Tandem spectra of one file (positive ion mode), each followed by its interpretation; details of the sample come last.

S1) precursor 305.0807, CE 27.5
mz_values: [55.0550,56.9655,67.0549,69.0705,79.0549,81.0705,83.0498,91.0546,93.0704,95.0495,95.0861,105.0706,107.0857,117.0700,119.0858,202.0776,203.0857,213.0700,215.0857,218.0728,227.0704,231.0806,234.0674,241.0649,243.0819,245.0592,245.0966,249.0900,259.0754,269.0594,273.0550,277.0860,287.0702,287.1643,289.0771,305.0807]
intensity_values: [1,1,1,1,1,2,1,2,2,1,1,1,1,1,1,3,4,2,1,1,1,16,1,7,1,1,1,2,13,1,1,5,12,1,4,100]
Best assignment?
Ion formula C19H13O4+; adduct and structure open. (p = 1.00).
Peaks: 91.0546: C7H7+; 202.0776: C16H10+•; 203.0857: C16H11+; 213.0700: C17H9+ (loss of C2H4O4); 215.0857: C17H11+ (loss of C2H2O4); 231.0806: C17H11O+ (loss of C2H2O3); 243.0819: C18H11O+ (loss of CH2O3); 259.0754: C18H11O2+ (loss of CH2O2); 277.0860: C18H13O3+ (loss of CO); 287.0702: C19H11O3+ (loss of H2O); 305.0807: C19H13O4+ (precursor)

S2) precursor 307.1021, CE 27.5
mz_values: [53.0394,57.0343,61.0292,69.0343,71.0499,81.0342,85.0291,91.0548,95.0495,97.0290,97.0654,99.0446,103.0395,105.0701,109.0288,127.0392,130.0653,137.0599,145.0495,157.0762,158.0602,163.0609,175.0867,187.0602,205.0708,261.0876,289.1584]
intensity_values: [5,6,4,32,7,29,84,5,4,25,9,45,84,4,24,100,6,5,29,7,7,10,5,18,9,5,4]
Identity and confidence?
Ion formula C12H19O9+; adduct and structure open. (p = 1.00).
Peaks: 53.0394: C4H5+; 57.0343: C3H5O+; 61.0292: C2H5O2+; 69.0343: C4H5O+; 71.0499: C4H7O+; 81.0342: C5H5O+; 85.0291: C4H5O2+; 91.0548: C7H7+; 95.0495: C6H7O+; 97.0290: C5H5O2+; 97.0654: C6H9O+; 99.0446: C5H7O2+; 103.0395: C4H7O3+; 105.0701: C8H9+; 109.0288: C6H5O2+; 127.0392: C6H7O3+; 137.0599: C8H9O2+; 145.0495: C6H9O4+; 163.0609: C6H11O5+; 187.0602: C8H11O5+; 205.0708: C8H13O6+

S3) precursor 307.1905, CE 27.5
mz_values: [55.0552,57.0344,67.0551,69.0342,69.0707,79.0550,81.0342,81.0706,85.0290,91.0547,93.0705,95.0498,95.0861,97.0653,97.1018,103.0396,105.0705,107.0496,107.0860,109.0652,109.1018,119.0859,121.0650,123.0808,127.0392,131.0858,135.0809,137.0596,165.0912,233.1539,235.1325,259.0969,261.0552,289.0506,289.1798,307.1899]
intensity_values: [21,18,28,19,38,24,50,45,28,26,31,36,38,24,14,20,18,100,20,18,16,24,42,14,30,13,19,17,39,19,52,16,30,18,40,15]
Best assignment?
Ion formula C18H27O4+; adduct and structure open. (p = 0.98).
Peaks: 55.0552: C4H7+; 57.0344: C3H5O+; 67.0551: C5H7+; 69.0342: C4H5O+; 69.0707: C5H9+; 79.0550: C6H7+; 81.0342: C5H5O+; 81.0706: C6H9+; 85.0290: C4H5O2+; 91.0547: C7H7+; 93.0705: C7H9+; 95.0498: C6H7O+; 95.0861: C7H11+; 97.0653: C6H9O+; 97.1018: C7H13+; 103.0396: C4H7O3+; 105.0705: C8H9+; 107.0496: C7H7O+; 107.0860: C8H11+; 109.0652: C7H9O+; 109.1018: C8H13+; 119.0859: C9H11+; 121.0650: C8H9O+; 123.0808: C8H11O+; 127.0392: C6H7O3+; 131.0858: C10H11+; 135.0809: C9H11O+; 137.0596: C8H9O2+; 165.0912: C10H13O2+; 233.1539: C15H21O2+ (loss of C3H6O2); 235.1325: C14H19O3+ (loss of C4H8O); 289.1798: C18H25O3+ (loss of H2O); 307.1899: C18H27O4+ (precursor)

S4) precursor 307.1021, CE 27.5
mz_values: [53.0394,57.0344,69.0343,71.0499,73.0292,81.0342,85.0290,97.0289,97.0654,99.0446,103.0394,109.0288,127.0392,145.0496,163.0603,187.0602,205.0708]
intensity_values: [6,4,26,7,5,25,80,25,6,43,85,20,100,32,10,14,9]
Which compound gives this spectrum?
Ion formula C12H19O9+; adduct and structure open. (p = 1.00).
Peaks: 53.0394: C4H5+; 57.0344: C3H5O+; 69.0343: C4H5O+; 71.0499: C4H7O+; 73.0292: C3H5O2+; 81.0342: C5H5O+; 85.0290: C4H5O2+; 97.0289: C5H5O2+; 97.0654: C6H9O+; 99.0446: C5H7O2+; 103.0394: C4H7O3+; 109.0288: C6H5O2+; 127.0392: C6H7O3+; 145.0496: C6H9O4+; 163.0603: C6H11O5+; 187.0602: C8H11O5+; 205.0708: C8H13O6+

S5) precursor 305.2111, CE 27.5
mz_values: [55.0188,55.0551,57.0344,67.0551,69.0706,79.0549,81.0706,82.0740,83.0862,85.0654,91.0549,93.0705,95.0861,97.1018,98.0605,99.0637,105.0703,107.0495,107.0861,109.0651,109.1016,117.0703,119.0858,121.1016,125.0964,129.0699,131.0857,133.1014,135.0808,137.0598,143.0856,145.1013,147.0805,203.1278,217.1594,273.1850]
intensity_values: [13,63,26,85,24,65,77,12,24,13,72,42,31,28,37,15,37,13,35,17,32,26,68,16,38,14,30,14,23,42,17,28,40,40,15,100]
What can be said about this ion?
Ion formula C19H29O3+; adduct and structure open. (p = 1.00).
Peaks: 55.0188: C3H3O+; 55.0551: C4H7+; 57.0344: C3H5O+; 67.0551: C5H7+; 69.0706: C5H9+; 79.0549: C6H7+; 81.0706: C6H9+; 83.0862: C6H11+; 85.0654: C5H9O+; 91.0549: C7H7+; 93.0705: C7H9+; 95.0861: C7H11+; 97.1018: C7H13+; 105.0703: C8H9+; 107.0495: C7H7O+; 107.0861: C8H11+; 109.0651: C7H9O+; 109.1016: C8H13+; 117.0703: C9H9+; 119.0858: C9H11+; 121.1016: C9H13+; 125.0964: C8H13O+; 129.0699: C10H9+; 131.0857: C10H11+; 133.1014: C10H13+; 135.0808: C9H11O+; 137.0598: C8H9O2+; 143.0856: C11H11+; 145.1013: C11H13+; 147.0805: C10H11O+; 217.1594: C15H21O+ (loss of C4H8O2); 273.1850: C18H25O2+ (loss of CH4O)

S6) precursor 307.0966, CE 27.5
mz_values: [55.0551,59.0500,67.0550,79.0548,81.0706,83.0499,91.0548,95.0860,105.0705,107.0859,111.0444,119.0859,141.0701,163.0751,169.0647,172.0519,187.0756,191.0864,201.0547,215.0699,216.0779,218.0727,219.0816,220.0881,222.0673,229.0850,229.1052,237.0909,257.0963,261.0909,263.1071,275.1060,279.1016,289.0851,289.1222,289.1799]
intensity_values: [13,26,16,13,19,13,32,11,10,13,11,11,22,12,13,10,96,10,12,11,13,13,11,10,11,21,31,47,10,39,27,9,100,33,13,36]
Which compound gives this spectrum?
Ion formula C19H15O4+; adduct and structure open. (p = 0.99).
Peaks: 55.0551: C4H7+; 59.0500: C3H7O+; 67.0550: C5H7+; 79.0548: C6H7+; 83.0499: C5H7O+; 91.0548: C7H7+; 105.0705: C8H9+; 111.0444: C6H7O2+; 141.0701: C11H9+; 169.0647: C12H9O+; 172.0519: C11H8O2+•; 187.0756: C12H11O2+; 191.0864: C15H11+; 201.0547: C12H9O3+; 215.0699: C13H11O3+ (loss of C6H4O); 216.0779: C13H12O3+•; 218.0727: C16H10O+•; 219.0816: C16H11O+ (loss of C3H4O3); 220.0881: C16H12O+•; 222.0673: C15H10O2+•; 237.0909: C16H13O2+ (loss of C3H2O2); 261.0909: C18H13O2+ (loss of CH2O2); 263.1071: C18H15O2+ (loss of CO2); 279.1016: C18H15O3+ (loss of CO)

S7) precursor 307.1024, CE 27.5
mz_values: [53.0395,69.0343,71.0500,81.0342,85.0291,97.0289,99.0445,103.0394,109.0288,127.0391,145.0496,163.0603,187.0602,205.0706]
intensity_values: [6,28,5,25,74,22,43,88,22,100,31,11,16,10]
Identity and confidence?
Ion formula C12H19O9+; adduct and structure open. (p = 1.00).
Peaks: 53.0395: C4H5+; 69.0343: C4H5O+; 71.0500: C4H7O+; 81.0342: C5H5O+; 85.0291: C4H5O2+; 97.0289: C5H5O2+; 99.0445: C5H7O2+; 103.0394: C4H7O3+; 109.0288: C6H5O2+; 127.0391: C6H7O3+; 145.0496: C6H9O4+; 163.0603: C6H11O5+; 187.0602: C8H11O5+; 205.0706: C8H13O6+

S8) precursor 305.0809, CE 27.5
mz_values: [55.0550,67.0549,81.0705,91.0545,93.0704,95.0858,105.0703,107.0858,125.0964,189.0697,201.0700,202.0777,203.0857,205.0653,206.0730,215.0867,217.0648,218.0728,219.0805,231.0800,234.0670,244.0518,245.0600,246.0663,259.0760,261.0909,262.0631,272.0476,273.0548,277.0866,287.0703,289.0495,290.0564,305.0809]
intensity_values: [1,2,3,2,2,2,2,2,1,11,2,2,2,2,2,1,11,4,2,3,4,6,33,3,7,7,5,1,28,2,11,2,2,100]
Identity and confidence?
Ion formula C19H13O4+; adduct and structure open. (p = 1.00).
Peaks: 91.0545: C7H7+; 189.0697: C15H9+; 201.0700: C16H9+; 203.0857: C16H11+; 205.0653: C15H9O+; 215.0867: C17H11+ (loss of C2H2O4); 217.0648: C16H9O+ (loss of C3H4O3); 218.0728: C16H10O+•; 219.0805: C16H11O+ (loss of C3H2O3); 245.0600: C17H9O2+ (loss of C2H4O2); 259.0760: C18H11O2+ (loss of CH2O2); 261.0909: C18H13O2+ (loss of CO2); 262.0631: C17H10O3+•; 277.0866: C18H13O3+ (loss of CO); 287.0703: C19H11O3+ (loss of H2O); 305.0809: C19H13O4+ (precursor)

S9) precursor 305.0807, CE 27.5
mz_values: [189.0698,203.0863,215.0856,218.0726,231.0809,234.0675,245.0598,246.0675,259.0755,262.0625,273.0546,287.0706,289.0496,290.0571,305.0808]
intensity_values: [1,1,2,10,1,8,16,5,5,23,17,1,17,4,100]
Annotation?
Ion formula C19H13O4+; adduct and structure open. (p = 1.00).
Peaks: 189.0698: C15H9+; 203.0863: C16H11+; 215.0856: C17H11+ (loss of C2H2O4); 218.0726: C16H10O+•; 231.0809: C17H11O+ (loss of C2H2O3); 234.0675: C16H10O2+•; 245.0598: C17H9O2+ (loss of C2H4O2); 246.0675: C17H10O2+•; 259.0755: C18H11O2+ (loss of CH2O2); 262.0625: C17H10O3+•; 287.0706: C19H11O3+ (loss of H2O); 290.0571: C18H10O4+•; 305.0808: C19H13O4+ (precursor)

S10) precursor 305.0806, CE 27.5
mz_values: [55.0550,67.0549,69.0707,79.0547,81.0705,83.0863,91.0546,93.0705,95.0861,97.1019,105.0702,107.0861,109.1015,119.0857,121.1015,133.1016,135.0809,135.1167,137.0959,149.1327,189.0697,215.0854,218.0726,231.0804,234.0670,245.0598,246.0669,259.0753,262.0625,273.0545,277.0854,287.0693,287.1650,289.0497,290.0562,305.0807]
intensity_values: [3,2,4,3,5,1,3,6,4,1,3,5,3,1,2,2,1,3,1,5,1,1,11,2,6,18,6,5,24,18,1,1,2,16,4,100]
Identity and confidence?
Ion formula C19H13O4+; adduct and structure open. (p = 1.00).
Peaks: 91.0546: C7H7+; 189.0697: C15H9+; 215.0854: C17H11+ (loss of C2H2O4); 218.0726: C16H10O+•; 231.0804: C17H11O+ (loss of C2H2O3); 245.0598: C17H9O2+ (loss of C2H4O2); 259.0753: C18H11O2+ (loss of CH2O2); 262.0625: C17H10O3+•; 305.0807: C19H13O4+ (precursor)

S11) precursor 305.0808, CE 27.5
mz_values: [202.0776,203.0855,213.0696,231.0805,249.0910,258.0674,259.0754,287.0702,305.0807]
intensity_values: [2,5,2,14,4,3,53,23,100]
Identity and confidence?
Ion formula C19H13O4+; adduct and structure open. (p = 1.00).
Peaks: 203.0855: C16H11+; 213.0696: C17H9+ (loss of C2H4O4); 231.0805: C17H11O+ (loss of C2H2O3); 249.0910: C17H13O2+ (loss of C2O2); 259.0754: C18H11O2+ (loss of CH2O2); 287.0702: C19H11O3+ (loss of H2O); 305.0807: C19H13O4+ (precursor)

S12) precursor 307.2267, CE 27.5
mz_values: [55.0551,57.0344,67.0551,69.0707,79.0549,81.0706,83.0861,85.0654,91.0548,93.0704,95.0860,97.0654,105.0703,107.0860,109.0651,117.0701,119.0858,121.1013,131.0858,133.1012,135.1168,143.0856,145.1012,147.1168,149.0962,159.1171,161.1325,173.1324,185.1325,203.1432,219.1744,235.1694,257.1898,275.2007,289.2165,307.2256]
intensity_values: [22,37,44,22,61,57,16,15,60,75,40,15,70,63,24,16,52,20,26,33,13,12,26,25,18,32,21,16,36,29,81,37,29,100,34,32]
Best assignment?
Ion formula C19H31O3+; adduct and structure open. (p = 1.00).
Peaks: 55.0551: C4H7+; 57.0344: C3H5O+; 67.0551: C5H7+; 69.0707: C5H9+; 79.0549: C6H7+; 81.0706: C6H9+; 83.0861: C6H11+; 85.0654: C5H9O+; 91.0548: C7H7+; 93.0704: C7H9+; 95.0860: C7H11+; 97.0654: C6H9O+; 105.0703: C8H9+; 107.0860: C8H11+; 109.0651: C7H9O+; 117.0701: C9H9+; 119.0858: C9H11+; 121.1013: C9H13+; 131.0858: C10H11+; 133.1012: C10H13+; 135.1168: C10H15+; 143.0856: C11H11+; 145.1012: C11H13+; 147.1168: C11H15+; 149.0962: C10H13O+; 159.1171: C12H15+; 161.1325: C12H17+; 173.1324: C13H17+; 203.1432: C14H19O+; 219.1744: C15H23O+ (loss of C4H8O2); 235.1694: C15H23O2+ (loss of C4H8O); 257.1898: C18H25O+ (loss of CH6O2); 275.2007: C18H27O2+ (loss of CH4O); 289.2165: C19H29O2+ (loss of H2O); 307.2256: C19H31O3+ (precursor)

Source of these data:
Study organism: Musa balbisiana
Mass spectrometer: Q Exactive
Study: Reference metabolome of Musa balbisiana, several tissues, redundant spectra removed
